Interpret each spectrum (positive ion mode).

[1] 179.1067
{"peakList": [[179.1067, 100, "C11H15O2+ precursor"], [119.0856, 36, "C9H11+ loss of C2H4O2"], [161.0961, 35, "C11H13O+ loss of H2O"], [59.0494, 17, "C3H7O+"], [161.0600, 13], [161.1328, 13], [121.0649, 12, "C8H9O+ loss of C3H6O"], [73.0285, 11, "C3H5O2+"], [105.0336, 10, "C7H5O+ loss of C4H10O"], [109.1012, 10, "C8H13+ loss of C3H2O2"]]}
Annotation: Ion formula C11H15O2+; adduct and structure open. (p = 1.00). tR 16.5 min.

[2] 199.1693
{"peakList": [[111.1169, 100, "C8H15+ loss of C4H8O2"], [69.0700, 87, "C5H9+"], [83.0856, 19, "C6H11+"], [163.1482, 17, "C12H19+ loss of 2 H2O"], [97.1013, 14, "C7H13+"], [199.1699, 13, "C12H23O2+ precursor"], [181.1225, 12], [181.1589, 11, "C12H21O+ loss of H2O"], [55.0545, 10, "C4H7+"], [121.1012, 10, "C9H13+ loss of C3H10O2"]]}
Annotation: C12H23O2+; most likely C12H22O2 as [M+H]+. No structure assigned. (p = 0.96). tR 16.5 min.

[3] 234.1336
{"peakList": [[217.1072, 100, "C10H17O5+ loss of NH3"], [173.0809, 30, "C8H13O4+ loss of C2H7NO"], [155.0704, 17, "C8H11O3+ loss of C2H9NO2"], [111.1169, 12, "C8H15+"], [111.0442, 11, "C6H7O2+"], [221.1714, 8], [69.0702, 6, "C5H9+"], [199.0967, 6, "C10H15O4+ loss of H2O + NH3"], [153.0546, 5, "C8H9O3+ loss of C2H11NO2"], [129.1274, 5, "C8H17O+"]]}
Annotation: Ion formula C10H20NO5+; adduct and structure open. (p = 1.00). tR 16.4 min.

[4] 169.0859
{"peakList": [[107.0856, 100, "C8H11+ loss of CH2O3"], [151.1118, 56], [123.1169, 43], [109.1013, 31], [109.0649, 21, "C7H9O+ loss of C2H4O2"], [81.0699, 18, "C6H9+ loss of C3H4O3"], [133.1012, 16], [93.0700, 16, "C7H9+ loss of C2H4O3"], [95.0856, 14, "C7H11+ loss of C2H2O3"], [123.0805, 11, "C8H11O+ loss of CH2O2"]]}
Annotation: C9H13O3+; most likely C9H12O3 as [M+H]+. No structure assigned. (p = 0.92). tR 16.4 min.

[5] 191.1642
{"peakList": [[59.0494, 100, "C3H7O+"], [173.0961, 24], [85.1012, 22, "C6H13+"], [135.1168, 20], [89.0598, 19, "C4H9O2+"], [57.0702, 19, "C4H9+"], [145.1010, 17], [173.0598, 14], [73.0285, 14, "C3H5O2+"], [145.0648, 14]]}
Annotation: C10H23O3+; most likely C10H22O3 as [M+H]+. No structure assigned. (p = 0.95). tR 16.5 min.

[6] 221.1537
{"peakList": [[193.1590, 100, "C13H21O+ loss of CO"], [221.1537, 92, "C14H21O2+ precursor"], [161.0962, 78, "C11H13O+ loss of C3H8O"], [165.0912, 68, "C10H13O2+ loss of C4H8"], [137.0962, 57, "C9H13O+ loss of C5H8O"], [175.1483, 45, "C13H19+ loss of CH2O2"], [203.1796, 45], [111.0805, 43, "C7H11O+"], [109.1014, 35, "C8H13+"], [57.0701, 31, "C4H9+"]]}
Annotation: Ion formula C14H21O2+; adduct and structure open. (p = 1.00). tR 16.5 min.

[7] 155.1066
{"peakList": [[109.1013, 100, "C8H13+ loss of CH2O2"], [95.0856, 64, "C7H11+ loss of C2H4O2"], [137.0962, 37, "C9H13O+ loss of H2O"], [81.0700, 33, "C6H9+ loss of C3H6O2"], [67.0544, 30, "C5H7+ loss of C4H8O2"], [155.1068, 29, "C9H15O2+ precursor"], [119.0856, 15, "C9H11+ loss of 2 H2O"], [137.1326, 15], [131.9744, 12], [93.0700, 12, "C7H9+ loss of C2H6O2"]]}
Annotation: Ion formula C9H15O2+; adduct and structure open. (p = 1.00). tR 16.4 min.

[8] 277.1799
{"peakList": [[277.1797, 100, "C17H25O3+ precursor"], [235.1693, 55, "C15H23O2+ loss of C2H2O"], [215.0929, 26], [231.1751, 11, "C16H23O+ loss of CH2O2"], [157.0502, 8], [201.9220, 6], [116.9705, 6], [264.7071, 6], [170.9230, 6], [65.0145, 5]]}
Annotation: Ion formula C17H25O3+; adduct and structure open. (p = 0.95). tR 16.5 min.

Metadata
MS platform: Q Exactive HF
Study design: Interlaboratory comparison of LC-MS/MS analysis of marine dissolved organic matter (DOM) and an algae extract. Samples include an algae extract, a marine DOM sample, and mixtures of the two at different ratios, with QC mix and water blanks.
Method: positive mode LC-MS/MS, Q Exactive HF
Run type: blank
Dataset: DOM Interlab-LCMS 2021 - Lab24
